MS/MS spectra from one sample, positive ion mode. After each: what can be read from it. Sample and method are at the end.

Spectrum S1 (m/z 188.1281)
70.0664	3
72.0821	7
80.0472	5
82.0648	13 <C5H8N+>
83.0690	5
86.0602	34 <C4H8NO+>
86.0962	16 <C5H12N+>
100.0769	32
124.1124	9 <C8H14N+ (CH2O2 + H2O lost)>
142.1229	100 <C8H16NO+ (CH2O2 lost)>
-> Likely formula C9H17NO3 ([M+H]+, ion C9H18NO3+). Likely class: Carboxylic acids and derivatives. Estimated probability 0.92. RT 0.6 min.
Candidates for C9H17NO3 [M+H]+, with the chance of each: 4-methyl-2-(propanoylamino)pentanoic acid, CCC(=O)NC(CC(C)C)C(=O)O: 0.05; 4-methyl-2-(2-oxopropylamino)pentanoic acid, CC(=O)CNC(CC(C)C)C(=O)O: 0.05; 3-methyl-2-(propanoylamino)pentanoic acid, CCC(=O)NC(C(=O)O)C(C)CC (in silico): 0.04; not listed: 0.86

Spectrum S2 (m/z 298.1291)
120.0812	39 <C8H10N+>
131.0575	23
132.0816	28 <C9H10N+>
144.0816	23 <C10H10N+>
156.0806	13 <C11H10N+>
162.0909	17 <C10H12NO+>
216.1007	13
234.1122	100 <C13H16NO3+ (CH2O2 + H2O lost)>
235.1167	14
262.1060	31
-> Likely formula C14H19NO6 ([M+H]+, ion C14H20NO6+). Likely class: Carboxylic acids and derivatives. Estimated probability 0.98. RT 1.0 min.
Candidates for C14H19NO6 [M+H]+, with the chance of each: O=C(O)C(Cc1ccccc1)NCC1(O)OCC(O)C1O: 0.28; O=CC(NC(Cc1ccccc1)C(=O)O)C(O)C(O)CO (in silico): 0.05; O=C(O)C(Cc1ccccc1)N=CC(O)C(O)C(O)CO (in silico): 0.03; not listed: 0.64

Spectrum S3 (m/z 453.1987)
84.0448	7 <C4H6NO+>
116.0708	52 <C5H10NO2+>
117.0728	4
181.0971	15 <C9H13N2O2+>
209.0911	16
227.1023	100 <C10H15N2O4+>
228.1045	12
-> Ion formula C20H29N4O8+; adduct and structure open. Estimated probability 0.93. RT 1.0 min.

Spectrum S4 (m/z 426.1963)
164.1052	33
167.0734	15 <C12H9N+•>
210.1124	40 <C11H16NO3+>
212.1280	15 <C11H18NO3+>
230.1389	92 <C11H20NO4+>
258.1333	41 <C12H20NO5+>
276.1452	100 <C12H22NO6+>
277.1450	20
296.1006	25
339.1529	23
-> Likely formula C17H31NO11 ([M+H]+, ion C17H32NO11+). Estimated probability 0.92. RT 0.6 min.

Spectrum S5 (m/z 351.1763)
86.0970	28 <C5H12N+>
154.0491	25 <C7H8NO3+>
164.1074	58 <C10H14NO+>
168.1019	22 <C9H14NO2+>
202.0707	17 <C8H12NO5+>
212.1281	52 <C11H18NO3+>
230.1389	100 <C11H20NO4+>
267.1345	91 <C13H19N2O4+ (CH8O4 lost)>
297.1450	23 <C14H21N2O5+ (3 H2O lost)>
315.1555	42 <C14H23N2O6+ (2 H2O lost)>
-> Likely formula C14H26N2O8 ([M+H]+, ion C14H27N2O8+). Estimated probability 0.99. RT 0.6 min.
Candidates for C14H26N2O8 [M+H]+, with the chance of each: CC(C)CC(NCC(=O)C(O)C(O)C(O)CO)C(=O)NCC(=O)O (in silico): 0.10; CCC(C)C(NCC(=O)C(O)C(O)C(O)CO)C(=O)NCC(=O)O (in silico): 0.04; not listed: 0.86

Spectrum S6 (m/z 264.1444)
86.0963	7 <C5H12N+>
87.0315	10
128.1064	11 <C7H14NO+>
131.0578	22
136.0614	18 <C4H10NO4+>
182.1175	23 <C10H16NO2+ (CH6O4 lost)>
200.1280	100 <C10H18NO3+ (CH2O2 + H2O lost)>
201.1309	9
228.1229	19 <C11H18NO4+ (2 H2O lost)>
246.1317	9
-> Likely formula C11H21NO6 ([M+H]+, ion C11H22NO6+). Estimated probability 0.98. RT 0.5 min.
Candidates for C11H21NO6 [M+H]+, with the chance of each: CC(C)CC(NCC(=O)C(O)C(O)CO)C(=O)O: 0.19; CC(C)CC(NCC1(O)OCC(O)C1O)C(=O)O (in silico): 0.16; not listed: 0.65

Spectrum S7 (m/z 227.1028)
70.0658	56 <C4H8N+ pyrrolinium (proline/pyrrolidine immonium)>
84.0447	100 <C4H6NO+ (piece *C1CCC(=O)N1)>
85.0474	3
116.0705	61 <C5H10NO2+>
125.0717	4 <C6H9N2O+>
181.0973	17 <C9H13N2O2+ (CH2O2 lost)>
209.0910	3
-> PyroGlu-Pro, C10H14N2O4, [M+H]+, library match (level 2). SMILES O=C1CCC(C(=O)N2CCCC2C(=O)O)N1. RT 1.0 min.

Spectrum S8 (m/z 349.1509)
105.0705	27 <C8H9+>
109.0759	64 <C6H9N2+>
121.0766	33 <C7H9N2+>
122.0601	33 <C7H8NO+>
153.0656	26 <C7H9N2O2+>
165.0655	46 <C8H9N2O2+>
182.0922	57 <C8H12N3O2+>
259.1549	28 <C14H19N4O+ (C2H2O4 lost)>
267.1346	43 <C13H19N2O4+ (C3H2N2O lost)>
303.1456	100 <C15H19N4O3+ (CH2O2 lost)>
-> Likely formula C16H20N4O5 ([M+H]+, ion C16H21N4O5+). Estimated probability 0.82. RT 1.0 min.

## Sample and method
Source given for the study: food metagenome
Acquired on: maXis
Preparation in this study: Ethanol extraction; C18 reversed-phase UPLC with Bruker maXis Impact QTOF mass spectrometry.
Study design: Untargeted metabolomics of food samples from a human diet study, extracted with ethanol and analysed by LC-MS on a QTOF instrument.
Method: C18 RP-UPLC, Bruker maXis Impact QTOF
Extract: ethanol
Material: food
Dataset: ONR - Human Diet - QTOF
Keywords: food
Accession: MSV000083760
